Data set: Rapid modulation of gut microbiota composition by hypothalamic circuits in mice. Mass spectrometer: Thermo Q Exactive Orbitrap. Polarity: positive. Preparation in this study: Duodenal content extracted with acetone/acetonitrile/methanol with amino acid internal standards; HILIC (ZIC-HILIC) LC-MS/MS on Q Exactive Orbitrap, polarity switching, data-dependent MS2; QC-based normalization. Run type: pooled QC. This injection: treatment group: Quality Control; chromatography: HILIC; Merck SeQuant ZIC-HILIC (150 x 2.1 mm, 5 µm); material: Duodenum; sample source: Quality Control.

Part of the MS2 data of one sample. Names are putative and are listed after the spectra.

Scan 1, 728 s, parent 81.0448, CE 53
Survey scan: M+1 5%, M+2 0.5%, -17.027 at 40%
MZ=53.039 | i=0.02
MZ=53.998 | i=0.35
MZ=54.034 | i=1.00 | annotation=C3H4N+ (loss of HCN)
MZ=57.056 | i=0.01
MZ=67.029 | i=0.02
MZ=81.045 | i=0.53 | annotation=C4H5N2+ precursor
Scan 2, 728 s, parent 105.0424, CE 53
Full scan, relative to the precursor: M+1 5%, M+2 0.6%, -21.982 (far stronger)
MZ=51.010 | i=0.04
MZ=58.065 | i=0.06
MZ=59.069 | i=0.14
MZ=61.084 | i=0.04
MZ=64.016 | i=1.00 | annotation=C2H3NNa+ (loss of C2H3N)
Scan 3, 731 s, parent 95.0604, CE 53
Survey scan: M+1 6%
MZ=53.998 | i=0.01
MZ=54.034 | i=1.00 | annotation=C3H4N+ (loss of C2H3N)
MZ=55.042 | i=0.02
MZ=95.060 | i=0.02 | annotation=C5H7N2+ precursor

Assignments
1 (81.0448): Likely formula C4H4N2 ([M+H]+, ion C4H5N2+).
Possible structures for C4H4N2 [M+H]+ (probability): Pyrimidine, c1cncnc1: 30% | Pyrazine, c1cnccn1: 17% | Succinonitrile, N#CCCC#N: 9% | Pyridazine, c1ccnnc1: 8% | cyclobut-3-ene-1,2-diimine, N=c1ccc1=N: 6% | something else: 30%
2 (105.0424): The ion is C4H6N2Na+. This ion alone may not settle the call.
3 (95.0604): The ion is C5H7N2+.
